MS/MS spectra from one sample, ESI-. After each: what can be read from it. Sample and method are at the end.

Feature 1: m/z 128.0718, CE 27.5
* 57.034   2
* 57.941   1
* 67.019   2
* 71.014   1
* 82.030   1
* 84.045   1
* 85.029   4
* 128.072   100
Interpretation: Formula only (level 4): ion C6H10NO2-; adduct uncertain.
Fragment ions: 57.034 C3H5O- | 67.019 C4H3O- | 71.014 C3H3O2- | 82.030 C4H4NO- | 84.045 C4H6NO- | 85.029 C4H5O2- | 128.072 C6H10NO2- (precursor)

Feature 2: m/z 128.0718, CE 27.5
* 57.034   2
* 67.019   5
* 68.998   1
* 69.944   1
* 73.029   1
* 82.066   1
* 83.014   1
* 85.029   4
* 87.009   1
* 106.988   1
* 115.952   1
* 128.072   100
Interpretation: The ion is C6H10NO2-.
Fragment ions: 57.034 C3H5O- | 67.019 C4H3O- | 68.998 C3HO2- | 73.029 C3H5O2- | 82.066 C5H8N- | 83.014 C4H3O2- | 85.029 C4H5O2- | 128.072 C6H10NO2- (precursor)

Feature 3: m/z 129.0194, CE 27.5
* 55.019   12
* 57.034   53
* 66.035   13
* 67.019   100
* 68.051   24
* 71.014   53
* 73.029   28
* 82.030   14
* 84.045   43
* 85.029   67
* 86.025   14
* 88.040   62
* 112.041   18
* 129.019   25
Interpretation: The ion is C5H5O4-.
Fragment ions: 55.019 C3H3O- | 57.034 C3H5O- | 67.019 C4H3O- | 71.014 C3H3O2- | 73.029 C3H5O2- | 85.029 C4H5O2- | 129.019 C5H5O4- (precursor)

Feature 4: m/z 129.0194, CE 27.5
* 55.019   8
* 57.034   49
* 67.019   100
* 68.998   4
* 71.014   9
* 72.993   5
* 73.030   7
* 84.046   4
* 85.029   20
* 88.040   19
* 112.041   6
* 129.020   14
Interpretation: The ion is C5H5O4-.
Fragment ions: 55.019 C3H3O- | 57.034 C3H5O- | 67.019 C4H3O- | 68.998 C3HO2- | 71.014 C3H3O2- | 72.993 C2HO3- | 73.030 C3H5O2- | 85.029 C4H5O2- | 129.020 C5H5O4- (precursor)

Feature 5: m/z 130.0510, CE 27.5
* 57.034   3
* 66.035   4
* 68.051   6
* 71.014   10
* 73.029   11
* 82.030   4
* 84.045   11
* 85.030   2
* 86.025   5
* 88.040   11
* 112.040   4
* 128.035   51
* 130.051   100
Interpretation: Putatively 4-hydroxyproline (C5H9NO3, [M-H]-): O=C(O)C1CC(O)CN1. Belongs to Organic acids and derivatives / Carboxylic acids and derivatives. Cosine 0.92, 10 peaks.
Fragment ions: 57.034 C3H5O- | 66.035 C4H4N- | 68.051 C4H6N- | 71.014 C3H3O2- | 73.029 C3H5O2- | 82.030 C4H4NO- | 84.045 C4H6NO- | 86.025 C3H4NO2- | 112.040 C5H6NO2- | 130.051 C5H8NO3- (precursor)

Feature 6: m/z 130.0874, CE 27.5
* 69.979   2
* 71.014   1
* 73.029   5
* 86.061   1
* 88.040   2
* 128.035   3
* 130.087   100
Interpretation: The ion is C6H12NO2-.
Fragment ions: 71.014 C3H3O2- | 73.029 C3H5O2- | 86.061 C4H8NO- | 88.040 C3H6NO2- | 130.087 C6H12NO2- (precursor)

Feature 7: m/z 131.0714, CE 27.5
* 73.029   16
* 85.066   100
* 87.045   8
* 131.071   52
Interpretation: The ion is C6H11O3-.
Fragment ions: 73.029 C3H5O2- | 85.066 C5H9O- | 87.045 C4H7O2- | 131.071 C6H11O3- (precursor)

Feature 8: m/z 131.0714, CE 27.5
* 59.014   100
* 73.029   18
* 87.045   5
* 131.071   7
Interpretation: The ion is C6H11O3-.
Fragment ions: 59.014 C2H3O2- | 73.029 C3H5O2- | 87.045 C4H7O2- | 131.071 C6H11O3- (precursor)

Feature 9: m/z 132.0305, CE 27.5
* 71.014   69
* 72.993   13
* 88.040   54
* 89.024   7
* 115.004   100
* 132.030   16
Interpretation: Best structure, with high confidence: Aspartic acid, NC(CC(=O)O)C(=O)O (C4H7NO4, [M-H]-). Likely class: Carboxylic acids and derivatives.
Fragment ions: 71.014 C3H3O2- | 72.993 C2HO3- | 88.040 C3H6NO2- | 89.024 C3H5O3- | 115.004 C4H3O4- | 132.030 C4H6NO4- (precursor)
Candidates for C4H7NO4 [M-H]-, with the chance of each: Aspartic acid, NC(CC(=O)O)C(=O)O: 0.95 | none of these: 0.05

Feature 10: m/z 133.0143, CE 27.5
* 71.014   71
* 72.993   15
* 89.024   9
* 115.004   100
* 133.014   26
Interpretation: The ion is C4H5O5-. Likely class: Hydroxy acids and derivatives.
Fragment ions: 71.014 C3H3O2- | 72.993 C2HO3- | 89.024 C3H5O3- | 115.004 C4H3O4- | 133.014 C4H5O5- (precursor)

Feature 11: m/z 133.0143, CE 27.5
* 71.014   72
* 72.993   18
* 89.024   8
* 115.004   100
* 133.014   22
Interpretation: The ion is C4H5O5-. Likely class: Hydroxy acids and derivatives.
Fragment ions: 71.014 C3H3O2- | 72.993 C2HO3- | 89.024 C3H5O3- | 115.004 C4H3O4- | 133.014 C4H5O5- (precursor)

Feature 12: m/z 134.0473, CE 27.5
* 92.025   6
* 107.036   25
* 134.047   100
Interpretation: Best structure, with high confidence: Adenine, Nc1nc[nH]c2ncnc1-2 (C5H5N5, [M-H]-).
Fragment ions: 92.025 C4H2N3- | 107.036 C4H3N4- | 134.047 C5H4N5- (precursor)
Candidates for C5H5N5 [M-H]-, with the chance of each: Adenine, Nc1nc[nH]c2ncnc1-2: 0.95 | none of these: 0.05

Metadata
Organism listed for the study: Ardisia japonica
MS platform: Q Exactive
Title: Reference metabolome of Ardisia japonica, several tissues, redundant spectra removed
